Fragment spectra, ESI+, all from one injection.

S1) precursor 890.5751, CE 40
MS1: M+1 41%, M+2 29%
1. 67.0551:22.3 (C5H7+)
2. 69.0707:17.4 (C5H9+)
3. 71.0865:3.8
4. 79.0550:19.9 (C6H7+)
5. 81.0707:22.3 (C6H9+)
6. 83.0864:10.0 (C6H11+)
7. 91.0549:11.1 (C7H7+)
8. 93.0706:24.2 (C7H9+)
9. 95.0862:21.3 (C7H11+)
10. 97.1017:6.0 (C7H13+)
11. 105.0707:4.7 (C8H9+)
12. 107.0861:9.9 (C8H11+)
13. 109.1015:9.5 (C8H13+)
14. 119.0865:3.6
15. 121.1017:7.3 (C9H13+)
16. 131.0859:4.3 (C10H11+)
17. 135.1168:6.1 (C10H15+)
18. 301.7755:6.5
19. 339.2898:22.1
20. 387.2900:4.1
21. 389.3062:4.4 (C25H41O3+)
22. 613.5201:100.0
-> Fragments are those of a phosphatidylinositol. Mass fits PI 37:4, C46H81O13P, as [M+NH4]+. Only the total of carbons and double bonds is known. RT 276 s.

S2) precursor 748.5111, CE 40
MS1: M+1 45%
1. 55.0551:15.7 (C4H7+)
2. 57.0708:24.8 (C4H9+)
3. 60.0816:5.0
4. 67.0550:20.0 (C5H7+)
5. 69.0707:22.1 (C5H9+)
6. 71.0863:16.5 (C5H11+)
7. 79.0550:6.2 (C6H7+)
8. 81.0707:23.9 (C6H9+)
9. 83.0863:15.7 (C6H11+)
10. 85.1019:8.6 (C6H13+)
11. 86.0972:22.0
12. 88.0400:5.1 (C3H6NO2+)
13. 93.0706:7.7 (C7H9+)
14. 95.0862:23.4 (C7H11+)
15. 97.1018:8.3 (C7H13+)
16. 98.9848:4.4 (H4O4P+)
17. 109.1017:10.0 (C8H13+)
18. 121.1016:7.1 (C9H13+)
19. 125.0002:13.8
20. 135.1169:5.3 (C10H15+)
21. 184.0735:69.4
22. 563.5042:100.0
-> [M+H]+ of PS 33:1, C39H74NO10P (rule-based lipid annotation). Sum composition; the individual chains are not resolved. RT 284 s.

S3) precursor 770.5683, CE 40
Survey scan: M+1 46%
1. 60.0817:6.3 (C3H10N+)
2. 71.0738:3.1
3. 86.0972:28.1 (C5H12N+)
4. 98.9848:2.5
5. 104.1076:1.9
6. 125.0002:20.0 (C2H6O4P+)
7. 184.0735:100.0 (C5H15NO4P+)
8. 184.1121:1.2
9. 770.5669:1.4 (precursor)
-> The ion is C43H81NO8P+. Confidence 1.00. RT 298 s.

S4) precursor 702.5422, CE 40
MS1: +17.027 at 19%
1. 55.0550:1.1
2. 60.0817:5.8 (C3H10N+)
3. 67.0550:1.0
4. 69.0707:1.3
5. 71.0738:3.0
6. 81.0706:1.2
7. 86.0972:29.0 (C5H12N+)
8. 98.9848:2.7
9. 104.1076:1.7
10. 125.0002:18.8 (C2H6O4P+)
11. 184.0736:100.0 (C5H15NO4P+)
12. 561.4883:4.0
13. 702.5430:2.2 (precursor)
-> The ion is C39H77NO7P+. Confidence 0.99. RT 298 s.

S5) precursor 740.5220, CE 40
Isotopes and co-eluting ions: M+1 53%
1. 55.0551:5.2 (C4H7+)
2. 57.0708:10.0 (C4H9+)
3. 60.0816:5.5 (C3H10N+)
4. 67.0551:11.7 (C5H7+)
5. 69.0707:5.7 (C5H9+)
6. 71.0864:5.9 (C5H11+)
7. 79.0550:8.2 (C6H7+)
8. 81.0707:10.2 (C6H9+)
9. 83.0863:3.5
10. 86.0972:27.6 (C5H12N+)
11. 91.0549:10.7 (C7H7+)
12. 93.0705:6.9 (C7H9+)
13. 95.0862:9.6 (C7H11+)
14. 98.9848:3.4
15. 105.0704:5.6 (C8H9+)
16. 107.0860:3.2
17. 109.1018:3.3
18. 119.0859:4.2 (C9H11+)
19. 125.0001:19.3 (C2H6O4P+)
20. 184.0735:100.0 (C5H15NO4P+)
21. 313.2737:14.5
22. 599.5043:38.8
-> The ion is C41H75NO8P+. Confidence 0.99. RT 312 s.

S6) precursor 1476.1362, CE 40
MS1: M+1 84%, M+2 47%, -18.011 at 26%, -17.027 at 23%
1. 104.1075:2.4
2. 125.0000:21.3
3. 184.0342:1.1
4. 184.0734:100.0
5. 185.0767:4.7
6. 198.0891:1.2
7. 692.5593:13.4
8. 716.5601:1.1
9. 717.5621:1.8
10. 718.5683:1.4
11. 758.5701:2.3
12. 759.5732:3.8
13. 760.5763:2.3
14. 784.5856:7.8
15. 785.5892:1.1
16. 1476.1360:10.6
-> Unassigned. RT 317 s.

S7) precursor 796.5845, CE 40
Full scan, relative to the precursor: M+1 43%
1. 60.0817:7.0 (C3H10N+)
2. 71.0739:3.4
3. 86.0972:32.4 (C5H12N+)
4. 98.9848:3.1
5. 104.1076:1.9
6. 125.0002:21.4 (C2H6O4P+)
7. 184.0736:100.0 (C5H15NO4P+)
8. 796.5850:1.8 (precursor)
-> The ion is C45H83NO8P+. Likely class: Glycerophospholipids. Confidence 0.94. RT 317 s.

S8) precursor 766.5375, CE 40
1. 55.0552:4.0 (C4H7+)
2. 60.0817:6.4 (C3H10N+)
3. 67.0552:5.7 (C5H7+)
4. 69.0708:4.2 (C5H9+)
5. 71.0739:3.7
6. 79.0551:4.6 (C6H7+)
7. 81.0707:4.7 (C6H9+)
8. 83.0863:2.6
9. 86.0972:30.3 (C5H12N+)
10. 91.0549:5.8 (C7H7+)
11. 93.0707:3.7
12. 95.0863:4.6 (C7H11+)
13. 97.1020:1.5
14. 98.9849:3.4
15. 104.1074:2.2
16. 105.0705:2.9
17. 107.0863:1.5
18. 119.0860:2.1
19. 125.0002:20.6 (C2H6O4P+)
20. 184.0737:100.0 (C5H15NO4P+)
21. 339.2899:7.3
22. 625.5203:14.4
-> The ion is C43H77NO8P+. Likely class: Glycerophospholipids. Confidence 0.98. RT 319 s.

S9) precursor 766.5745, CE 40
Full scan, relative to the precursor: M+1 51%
1. 55.0551:3.1
2. 60.0816:5.4 (C3H10N+)
3. 67.0551:4.4 (C5H7+)
4. 69.0708:2.9
5. 71.0738:2.7
6. 79.0550:3.0
7. 81.0707:3.4
8. 83.0864:1.8
9. 86.0972:26.9 (C5H12N+)
10. 91.0549:4.2 (C7H7+)
11. 93.0706:2.8
12. 95.0862:3.6
13. 98.9849:2.2
14. 104.1078:1.5
15. 105.0704:2.1
16. 119.0862:1.5
17. 121.1015:1.4
18. 125.0002:17.8 (C2H6O4P+)
19. 184.0736:100.0 (C5H15NO4P+)
20. 339.2896:6.3
21. 625.5201:13.3 (C34H74O7P+ (loss of C10H7N))
22. 766.5778:1.7 (precursor)
-> [M+H]+ of PC O-36:5, C44H80NO7P (rule-based lipid annotation). RT 320 s.

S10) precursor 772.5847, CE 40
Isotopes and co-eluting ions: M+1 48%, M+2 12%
1. 60.0817:6.2 (C3H10N+)
2. 71.0738:3.3
3. 86.0972:30.1 (C5H12N+)
4. 98.9848:3.0
5. 104.1076:2.3
6. 125.0002:20.8 (C2H6O4P+)
7. 184.0334:1.1
8. 184.0736:100.0 (C5H15NO4P+)
9. 772.5883:1.5 (precursor)
-> The ion is C43H83NO8P+. Confidence 0.99. RT 324 s.

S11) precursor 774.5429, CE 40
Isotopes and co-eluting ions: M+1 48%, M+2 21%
1. 55.0551:4.1 (C4H7+)
2. 60.0816:6.5 (C3H10N+)
3. 67.0551:12.0 (C5H7+)
4. 69.0707:3.1
5. 71.0737:3.4
6. 79.0550:9.0 (C6H7+)
7. 81.0707:7.8 (C6H9+)
8. 86.0972:30.1 (C5H12N+)
9. 87.1004:6.6
10. 91.0549:11.1 (C7H7+)
11. 93.0706:7.7 (C7H9+)
12. 95.0863:6.0 (C7H11+)
13. 98.9848:3.7
14. 105.0704:5.1 (C8H9+)
15. 119.0860:3.6
16. 125.0002:21.6 (C2H6O4P+)
17. 131.0861:3.1
18. 184.0736:100.0 (C5H15NO4P+)
19. 185.0770:26.0
20. 186.0780:9.7
21. 385.2738:38.7 (C18H42O6P+)
22. 390.2772:10.1
-> The ion is C45H77NO7P+. Confidence 0.98. RT 326 s.

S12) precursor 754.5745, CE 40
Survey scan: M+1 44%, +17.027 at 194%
1. 55.0552:2.0
2. 57.0708:1.3
3. 60.0817:6.2 (C3H10N+)
4. 67.0551:3.5
5. 69.0708:2.2
6. 71.0738:3.0
7. 79.0551:2.6
8. 81.0707:3.0
9. 83.0864:1.5
10. 86.0972:28.7 (C5H12N+)
11. 91.0550:2.0
12. 93.0706:2.7
13. 95.0862:3.1
14. 98.9849:2.6
15. 104.1076:2.0
16. 107.0862:1.1
17. 121.1015:1.2
18. 125.0002:20.7 (C2H6O4P+)
19. 184.0736:100.0 (C5H15NO4P+)
20. 339.2904:2.6
21. 613.5202:8.9
22. 754.5791:1.4 (precursor)
-> Ion formula probably C43H81NO7P+. Confidence 0.70. RT 327 s.

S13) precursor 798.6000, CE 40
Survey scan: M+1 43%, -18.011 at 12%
1. 60.0817:7.1 (C3H10N+)
2. 71.0738:3.5
3. 86.0972:32.4 (C5H12N+)
4. 98.9849:3.3
5. 104.1076:1.9
6. 125.0002:21.3 (C2H6O4P+)
7. 184.0737:100.0 (C5H15NO4P+)
8. 185.0770:1.8
9. 186.0779:1.7
10. 301.7908:1.7
11. 798.6041:1.3 (precursor)
-> The ion is C45H85NO8P+. Confidence 0.99. RT 329 s.

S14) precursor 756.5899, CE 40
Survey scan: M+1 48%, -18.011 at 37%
1. 57.0708:1.0
2. 60.0817:6.1 (C3H10N+)
3. 71.0738:2.9
4. 86.0972:27.6 (C5H12N+)
5. 98.9849:2.4
6. 104.1076:2.4
7. 125.0002:18.3 (C2H6O4P+)
8. 146.9820:1.4
9. 184.0736:100.0 (C5H15NO4P+)
10. 615.5270:1.0
11. 756.5865:1.8 (precursor)
-> The ion is C43H83NO7P+. Likely class: Glycerophospholipids. Confidence 0.99. RT 334 s.

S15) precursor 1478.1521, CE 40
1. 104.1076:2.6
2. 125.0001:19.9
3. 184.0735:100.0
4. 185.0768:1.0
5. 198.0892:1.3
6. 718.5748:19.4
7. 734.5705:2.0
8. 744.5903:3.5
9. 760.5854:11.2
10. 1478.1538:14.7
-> Not annotated. RT 337 s.

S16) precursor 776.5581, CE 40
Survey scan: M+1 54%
1. 55.0552:8.7 (C4H7+)
2. 57.0344:6.6 (C3H5O+)
3. 57.0708:9.7 (C4H9+)
4. 67.0551:27.2 (C5H7+)
5. 69.0708:7.5 (C5H9+)
6. 79.0551:21.7 (C6H7+)
7. 81.0707:17.7 (C6H9+)
8. 86.0972:9.1 (C5H12N+)
9. 91.0550:25.6 (C7H7+)
10. 93.0707:17.0 (C7H9+)
11. 95.0863:10.7 (C7H11+)
12. 105.0705:12.7 (C8H9+)
13. 107.0862:7.2 (C8H11+)
14. 119.0860:6.9 (C9H11+)
15. 125.0002:6.5 (C2H6O4P+)
16. 131.0860:7.3 (C10H11+)
17. 184.0736:28.5 (C5H15NO4P+)
18. 185.0771:8.2
19. 294.3154:7.3
20. 385.2742:100.0 (C18H42O6P+)
21. 392.2928:26.3
22. 591.5717:7.0
-> The ion is C45H79NO7P+. Confidence 1.00. RT 362 s.

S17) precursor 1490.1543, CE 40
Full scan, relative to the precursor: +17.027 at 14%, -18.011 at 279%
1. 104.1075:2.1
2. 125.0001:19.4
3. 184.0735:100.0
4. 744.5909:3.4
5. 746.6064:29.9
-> No confident match or formula. RT 362 s.

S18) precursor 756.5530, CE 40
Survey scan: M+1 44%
1. 55.0552:10.2 (C4H7+)
2. 57.0708:35.2 (C4H9+)
3. 67.0551:25.6 (C5H7+)
4. 69.0708:8.6 (C5H9+)
5. 71.0864:23.1 (C5H11+)
6. 79.0551:21.8 (C6H7+)
7. 81.0707:23.3 (C6H9+)
8. 83.0863:7.4 (C6H11+)
9. 85.1019:10.9 (C6H13+)
10. 86.0971:6.0 (C5H12N+)
11. 91.0550:15.9 (C7H7+)
12. 93.0706:26.9 (C7H9+)
13. 95.0863:24.3 (C7H11+)
14. 97.1016:4.7 (C7H13+)
15. 105.0705:5.4 (C8H9+)
16. 107.0861:10.4 (C8H11+)
17. 109.1017:10.8 (C8H13+)
18. 121.1014:8.7 (C9H13+)
19. 184.0736:22.4 (C5H15NO4P+)
20. 327.2899:7.1
21. 341.3055:34.7
22. 615.5361:100.0 (C40H71O4+ (loss of C2H8NO4P))
-> The ion is C42H79NO8P+. Likely class: Glycerophospholipids. Confidence 1.00. RT 362 s.

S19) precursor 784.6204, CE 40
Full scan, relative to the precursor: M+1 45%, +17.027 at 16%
1. 60.0817:5.9 (C3H10N+)
2. 71.0738:2.8
3. 86.0972:27.8 (C5H12N+)
4. 98.9848:2.8
5. 104.1077:2.3
6. 125.0002:19.0 (C2H6O4P+)
7. 184.0736:100.0 (C5H15NO4P+)
8. 184.1131:1.2
9. 185.0769:1.8
10. 784.6241:2.0 (precursor)
-> The ion is C45H87NO7P+. Likely class: Glycerophospholipids. Confidence 0.94. RT 367 s.

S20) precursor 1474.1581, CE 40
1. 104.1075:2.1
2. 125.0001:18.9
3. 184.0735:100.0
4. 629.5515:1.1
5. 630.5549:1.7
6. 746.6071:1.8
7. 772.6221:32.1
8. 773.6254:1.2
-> No annotation. RT 368 s.

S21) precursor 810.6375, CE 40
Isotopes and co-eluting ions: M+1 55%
1. 60.0817:5.4 (C3H10N+)
2. 71.0738:2.7
3. 86.0972:29.0 (C5H12N+)
4. 98.9848:2.8
5. 104.1076:2.2
6. 125.0002:19.0 (C2H6O4P+)
7. 184.0736:100.0 (C5H15NO4P+)
8. 185.0772:1.0
9. 301.7941:1.3
10. 810.6362:1.3 (precursor)
-> The ion is C47H89NO7P+. Likely class: Glycerophospholipids. Confidence 0.98. RT 369 s.

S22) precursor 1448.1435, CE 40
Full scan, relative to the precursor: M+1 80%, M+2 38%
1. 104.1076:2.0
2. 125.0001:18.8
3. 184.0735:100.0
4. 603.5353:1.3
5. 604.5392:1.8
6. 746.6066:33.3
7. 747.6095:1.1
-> No annotation. RT 369 s.

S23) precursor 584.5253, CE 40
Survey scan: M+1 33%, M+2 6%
1. 55.0551:27.5 (C4H7+)
2. 57.0345:19.7 (C3H5O+)
3. 57.0708:50.1 (C4H9+)
4. 67.0551:27.0 (C5H7+)
5. 69.0708:36.4 (C5H9+)
6. 71.0865:29.0 (C5H11+)
7. 79.0551:8.6 (C6H7+)
8. 81.0707:28.2 (C6H9+)
9. 83.0864:27.0 (C6H11+)
10. 85.1018:14.1 (C6H13+)
11. 93.0707:12.6 (C7H9+)
12. 95.0862:37.7 (C7H11+)
13. 97.1018:15.2 (C7H13+)
14. 107.0862:9.5 (C8H11+)
15. 109.1016:13.2 (C8H13+)
16. 121.1017:13.4 (C9H13+)
17. 285.2427:47.8
18. 301.7982:8.4
19. 311.2583:100.0
20. 313.2739:98.2
21. 339.2900:38.6
22. 549.4888:91.8
-> [M+NH4]+ of DG 32:1, C35H66O5 (rule-based lipid annotation). RT 382 s.

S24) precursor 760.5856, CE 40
1. 60.0816:6.1 (C3H10N+)
2. 71.0738:2.9
3. 86.0971:26.8 (C5H12N+)
4. 98.9848:2.4
5. 104.1075:2.2
6. 125.0001:18.2 (C2H6O4P+)
7. 184.0338:1.3
8. 184.0735:100.0 (C5H15NO4P+)
-> The ion is C42H83NO8P+. Likely class: Glycerophospholipids. Confidence 0.99. RT 382 s.

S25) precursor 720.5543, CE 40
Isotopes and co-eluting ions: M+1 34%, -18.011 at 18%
1. 55.0552:5.6 (C4H7+)
2. 57.0708:35.2 (C4H9+)
3. 60.0817:2.9
4. 67.0552:10.4 (C5H7+)
5. 69.0708:6.3 (C5H9+)
6. 71.0864:22.1 (C5H11+)
7. 81.0708:12.2 (C6H9+)
8. 83.0864:7.0 (C6H11+)
9. 85.1020:11.8 (C6H13+)
10. 86.0973:12.4 (C5H12N+)
11. 95.0863:16.1 (C7H11+)
12. 97.1019:5.1 (C7H13+)
13. 98.9848:1.7
14. 109.1018:6.7 (C8H13+)
15. 123.1177:2.9
16. 125.0003:9.4 (C2H6O4P+)
17. 184.0738:54.2 (C5H15NO4P+)
18. 239.2375:2.2
19. 282.2792:5.2
20. 313.2735:1.9
21. 579.5360:100.0 (C37H71O4+ (loss of C2H8NO4P))
22. 605.5499:3.2
-> The ion is C39H79NO8P+. Likely class: Glycerophospholipids. Confidence 1.00. RT 384 s.

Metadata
Organism or sample type: Homo sapiens
MS platform: Thermo Q Exactive HF hybrid Orbitrap
Study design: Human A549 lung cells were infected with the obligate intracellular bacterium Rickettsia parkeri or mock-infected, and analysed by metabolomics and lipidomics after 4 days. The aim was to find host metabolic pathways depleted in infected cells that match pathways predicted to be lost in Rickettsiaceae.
Strain: A549
Treatment: mock infection (DMEM only)
Material: A549 cells
Time: 4 days
Dataset: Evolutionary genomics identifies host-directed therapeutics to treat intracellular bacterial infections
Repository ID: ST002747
